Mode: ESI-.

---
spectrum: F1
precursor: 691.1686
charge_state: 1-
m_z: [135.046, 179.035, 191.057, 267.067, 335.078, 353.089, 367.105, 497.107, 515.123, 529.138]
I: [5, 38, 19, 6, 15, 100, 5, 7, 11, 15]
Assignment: C35H31O15-; most likely C35H32O15 as [M-H]-. No structure assigned. Estimated probability 0.99. RT 4.0 min. Collision energy 30.
Ranked candidates for C35H32O15 [M-H]-: COc1cc(C=CC(=O)OC2C(OC(=O)C=Cc3ccc(O)c(O)c3)CC(O)(C(=O)O)CC2OC(=O)C=Cc2ccc(O)c(O)c2)ccc1O, p=0.21 | COC(=O)C1(O)CC(OC(=O)C=Cc2ccc(O)c(O)c2)C(OC(=O)C=Cc2ccc(O)c(O)c2)C(OC(=O)C=Cc2ccc(O)c(O)c2)C1, p=0.06 | COc1cc(C=CC(=O)OC2CC(O)(C(=O)O)CC(OC(=O)C=Cc3ccc(O)c(O)c3)C2OC(=O)C=Cc2ccc(O)c(O)c2)ccc1O (in silico), p=0.06 | not listed, p=0.67
Peak assignments: m/z 179.035 C9H7O4- | m/z 191.057 C7H11O6- | m/z 267.067 C16H11O4- | m/z 335.078 C16H15O8- | m/z 353.089 C16H17O9- | m/z 367.105 C17H19O9- | m/z 497.107 C25H21O11-

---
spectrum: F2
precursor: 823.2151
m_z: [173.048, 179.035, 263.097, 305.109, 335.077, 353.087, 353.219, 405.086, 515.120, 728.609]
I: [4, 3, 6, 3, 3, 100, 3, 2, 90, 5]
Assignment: Unassigned. RT 4.0 min. Collision energy 30.

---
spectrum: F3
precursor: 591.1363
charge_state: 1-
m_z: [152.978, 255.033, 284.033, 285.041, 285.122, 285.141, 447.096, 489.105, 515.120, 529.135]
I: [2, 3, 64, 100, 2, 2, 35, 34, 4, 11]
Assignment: Composition C27H27O15-; not identified further. Class: Flavonoids. Estimated probability 1.00. RT 4.0 min. Collision energy 30.
Peak assignments: m/z 284.033 C15H8O6-• | m/z 285.041 C15H9O6- | m/z 489.105 C23H21O12- | m/z 515.120 C25H23O12- (C2H4O3 lost) | m/z 529.135 C26H25O12- (CH2O3 lost)

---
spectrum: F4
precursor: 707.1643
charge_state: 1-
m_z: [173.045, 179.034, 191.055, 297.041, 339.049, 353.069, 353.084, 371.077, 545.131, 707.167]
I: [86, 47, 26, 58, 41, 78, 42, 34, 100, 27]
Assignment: Composition C35H31O16-; not identified further. Estimated probability 0.97. RT 4.0 min. Collision energy 30.
Peak assignments: m/z 173.045 C7H9O5- | m/z 179.034 C9H7O4- | m/z 297.041 C16H9O6- | m/z 339.049 C18H11O7- | m/z 371.077 C19H15O8- | m/z 545.131 C26H25O13- | m/z 707.167 C35H31O16- precursor

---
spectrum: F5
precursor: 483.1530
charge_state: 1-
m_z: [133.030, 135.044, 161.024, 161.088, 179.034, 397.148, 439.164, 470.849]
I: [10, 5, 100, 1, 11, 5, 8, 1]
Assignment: C22H27O12-; most likely C22H28O12 as [M-H]-. No structure assigned. Class: Cinnamic acids and derivatives. Estimated probability 0.98. RT 4.0 min. Collision energy 30.
Peak assignments: m/z 133.030 C8H5O2- | m/z 161.024 C9H5O3- | m/z 179.034 C9H7O4- | m/z 397.148 C19H25O9- (C3H2O3 lost)

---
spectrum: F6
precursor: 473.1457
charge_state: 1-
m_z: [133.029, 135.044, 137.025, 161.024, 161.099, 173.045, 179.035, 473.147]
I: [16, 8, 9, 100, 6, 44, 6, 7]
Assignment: C24H25O10-; most likely C24H26O10 as [M-H]-. No structure assigned. Estimated probability 0.99. RT 4.0 min. Collision energy 30.
Peak assignments: m/z 133.029 C8H5O2- | m/z 137.025 C7H5O3- | m/z 161.024 C9H5O3- | m/z 173.045 C7H9O5- | m/z 179.035 C9H7O4- | m/z 473.147 C24H25O10- precursor

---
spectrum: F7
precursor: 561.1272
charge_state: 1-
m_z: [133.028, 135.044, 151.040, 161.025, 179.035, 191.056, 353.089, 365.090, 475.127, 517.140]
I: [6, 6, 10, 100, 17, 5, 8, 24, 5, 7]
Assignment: Composition C26H25O14-; not identified further. Estimated probability 0.99. RT 4.1 min. Collision energy 30.
Peak assignments: m/z 135.044 C8H7O2- | m/z 151.040 C8H7O3- | m/z 161.025 C9H5O3- | m/z 179.035 C9H7O4- | m/z 191.056 C7H11O6- | m/z 353.089 C16H17O9-

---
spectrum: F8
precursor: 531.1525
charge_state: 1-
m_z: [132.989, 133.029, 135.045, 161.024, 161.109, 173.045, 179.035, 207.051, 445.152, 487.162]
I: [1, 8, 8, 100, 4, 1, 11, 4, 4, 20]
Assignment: C26H27O12-; most likely C26H28O12 as [M-H]-. No structure assigned. Class: Cinnamic acids and derivatives. Estimated probability 0.99. RT 4.1 min. Collision energy 30.
Peak assignments: m/z 133.029 C8H5O2- | m/z 135.045 C8H7O2- | m/z 161.024 C9H5O3- | m/z 179.035 C9H7O4- | m/z 207.051 C7H11O7- | m/z 445.152 C23H25O9- (C3H2O3 lost) | m/z 487.162 C25H27O10- (CO2 lost)

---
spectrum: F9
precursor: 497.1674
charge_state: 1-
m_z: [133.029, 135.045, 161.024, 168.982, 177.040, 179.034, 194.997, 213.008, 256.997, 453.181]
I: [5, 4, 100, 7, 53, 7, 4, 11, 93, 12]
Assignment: Composition C23H29O12-; not identified further. Estimated probability 0.98. RT 4.1 min. Collision energy 30.
Peak assignments: m/z 133.029 C8H5O2- | m/z 161.024 C9H5O3- | m/z 177.040 C6H9O6- | m/z 179.034 C9H7O4-

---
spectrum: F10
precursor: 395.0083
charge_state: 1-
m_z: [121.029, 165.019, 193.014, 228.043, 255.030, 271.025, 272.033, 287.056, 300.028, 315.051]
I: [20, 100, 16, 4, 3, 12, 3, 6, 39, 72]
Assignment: C16H11O10S-; most likely C16H12O10S as [M-H]-. No structure assigned. Estimated probability 0.99. RT 4.1 min. Collision energy 30.
Ranked candidates for C16H12O10S [M-H]-: Rhamnetin 3-O-sulfate, COc1cc(O)c2c(=O)c(OS(=O)(=O)O)c(-c3ccc(O)c(O)c3)oc2c1, p=0.07 | COc1cc(O)c2c(=O)c(O)c(-c3ccc(O)c(OS(=O)(=O)O)c3)oc2c1 (in silico), p=0.07 | not listed, p=0.86
Peak assignments: m/z 121.029 C7H5O2- | m/z 165.019 C8H5O4- | m/z 193.014 C9H5O5- | m/z 287.056 C15H11O6- | m/z 300.028 C15H8O7-• | m/z 315.051 C16H11O7- (SO3 lost)

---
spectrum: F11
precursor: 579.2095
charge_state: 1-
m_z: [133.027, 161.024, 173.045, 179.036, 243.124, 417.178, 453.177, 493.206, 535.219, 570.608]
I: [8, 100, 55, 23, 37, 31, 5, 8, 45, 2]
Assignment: C28H35O13-; most likely C28H36O13 as [M-H]-. No structure assigned. Estimated probability 0.97. RT 4.1 min. Collision energy 30.
Peak assignments: m/z 161.024 C9H5O3- | m/z 173.045 C7H9O5- | m/z 179.036 C9H7O4- | m/z 243.124 C12H19O5- | m/z 453.177 C22H29O10- | m/z 493.206 C25H33O10- (C3H2O3 lost) | m/z 535.219 C27H35O11- (CO2 lost)

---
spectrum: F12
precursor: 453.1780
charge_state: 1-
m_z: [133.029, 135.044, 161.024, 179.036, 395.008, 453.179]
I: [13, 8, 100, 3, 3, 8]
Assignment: C22H29O10-; most likely C22H30O10 as [M-H]-. No structure assigned. Estimated probability 0.94. RT 4.2 min. Collision energy 30.
Peak assignments: m/z 133.029 C8H5O2- | m/z 135.044 C8H7O2- | m/z 161.024 C9H5O3- | m/z 453.179 C22H29O10- precursor

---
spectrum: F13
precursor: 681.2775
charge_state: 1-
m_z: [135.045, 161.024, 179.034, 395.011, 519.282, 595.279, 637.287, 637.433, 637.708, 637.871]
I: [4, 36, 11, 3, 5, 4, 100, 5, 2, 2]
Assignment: C33H45O15-; most likely C33H46O15 as [M-H]-. No structure assigned. Estimated probability 0.80. RT 4.2 min. Collision energy 30.
Peak assignments: m/z 161.024 C9H5O3- | m/z 179.034 C9H7O4- | m/z 637.287 C32H45O13- (CO2 lost)

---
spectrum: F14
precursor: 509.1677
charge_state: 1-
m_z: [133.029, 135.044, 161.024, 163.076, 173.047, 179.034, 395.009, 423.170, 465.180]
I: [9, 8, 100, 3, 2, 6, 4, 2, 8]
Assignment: C24H29O12-; most likely C24H30O12 as [M-H]-. No structure assigned. Estimated probability 0.99. RT 4.2 min. Collision energy 30.
Peak assignments: m/z 133.029 C8H5O2- | m/z 135.044 C8H7O2- | m/z 161.024 C9H5O3- | m/z 179.034 C9H7O4-

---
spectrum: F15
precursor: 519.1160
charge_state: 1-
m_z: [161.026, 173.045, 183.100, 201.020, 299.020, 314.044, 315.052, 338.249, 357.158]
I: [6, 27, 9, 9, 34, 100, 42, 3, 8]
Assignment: C24H23O13-; most likely C24H24O13 as [M-H]-. No structure assigned. Estimated probability 0.96. RT 4.2 min. Collision energy 30.
Peak assignments: m/z 173.045 C7H9O5- | m/z 314.044 C16H10O7-• | m/z 315.052 C16H11O7-

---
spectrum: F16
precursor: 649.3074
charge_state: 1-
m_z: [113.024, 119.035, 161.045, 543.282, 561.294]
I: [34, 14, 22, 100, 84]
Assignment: Composition C30H49O15-; not identified further. Estimated probability 0.93. RT 4.2 min. Collision energy 30.
Peak assignments: m/z 113.024 C5H5O3- | m/z 119.035 C4H7O4- | m/z 161.045 C6H9O5- | m/z 543.282 C27H43O11-

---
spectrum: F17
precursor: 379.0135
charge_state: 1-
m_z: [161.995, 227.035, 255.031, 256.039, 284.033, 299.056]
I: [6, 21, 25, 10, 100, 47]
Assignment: C16H11O9S-; most likely C16H12O9S as [M-H]-. No structure assigned. Estimated probability 0.99. RT 4.2 min. Collision energy 30.
Ranked candidates for C16H12O9S [M-H]-: COc1c(-c2ccc(O)cc2)oc2cc(OS(=O)(=O)O)cc(O)c2c1=O (in silico), p=0.13 | not listed, p=0.87
Peak assignments: m/z 227.035 C13H7O4- | m/z 284.033 C15H8O6-• | m/z 299.056 C16H11O6- (SO3 lost)

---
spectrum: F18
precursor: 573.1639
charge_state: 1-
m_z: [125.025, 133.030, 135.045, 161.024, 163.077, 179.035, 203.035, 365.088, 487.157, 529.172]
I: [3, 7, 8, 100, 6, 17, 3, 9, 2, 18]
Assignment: C28H29O13-; most likely C28H30O13 as [M-H]-. No structure assigned. Class: Organooxygen compounds. Estimated probability 0.99. RT 4.2 min. Collision energy 30.
Peak assignments: m/z 133.030 C8H5O2- | m/z 135.045 C8H7O2- | m/z 161.024 C9H5O3- | m/z 163.077 C10H11O2- | m/z 179.035 C9H7O4- | m/z 365.088 C17H17O9- | m/z 529.172 C27H29O11- (CO2 lost)

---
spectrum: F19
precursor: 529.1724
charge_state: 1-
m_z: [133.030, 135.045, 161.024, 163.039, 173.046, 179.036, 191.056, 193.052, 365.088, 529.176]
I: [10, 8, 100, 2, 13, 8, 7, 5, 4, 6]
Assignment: Composition C27H29O11-; not identified further. Estimated probability 0.99. Possibly an in-source product of F18. RT 4.2 min. Collision energy 30.
Peak assignments: m/z 133.030 C8H5O2- | m/z 135.045 C8H7O2- | m/z 161.024 C9H5O3- | m/z 173.046 C7H9O5- | m/z 179.036 C9H7O4- | m/z 191.056 C7H11O6- | m/z 365.088 C17H17O9- | m/z 529.176 C27H29O11- precursor

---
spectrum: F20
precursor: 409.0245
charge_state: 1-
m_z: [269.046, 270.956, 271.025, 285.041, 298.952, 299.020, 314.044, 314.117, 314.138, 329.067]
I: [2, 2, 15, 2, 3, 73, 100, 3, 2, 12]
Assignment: C17H13O10S-; most likely C17H14O10S as [M-H]-. No structure assigned. Estimated probability 0.99. RT 4.3 min. Collision energy 30.
Peak assignments: m/z 314.044 C16H10O7-• | m/z 329.067 C17H13O7- (SO3 lost)

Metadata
Sample origin: Ipomoea batatas
Acquired on: Shimadzu LCMS-9030
Preparation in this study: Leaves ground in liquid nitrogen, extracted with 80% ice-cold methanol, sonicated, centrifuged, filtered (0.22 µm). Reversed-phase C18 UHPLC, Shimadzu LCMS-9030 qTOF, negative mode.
Strain: Bellevue
Extract: 80% methanol
Method: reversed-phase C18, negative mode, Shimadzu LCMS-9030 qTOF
Material: leaves
Project: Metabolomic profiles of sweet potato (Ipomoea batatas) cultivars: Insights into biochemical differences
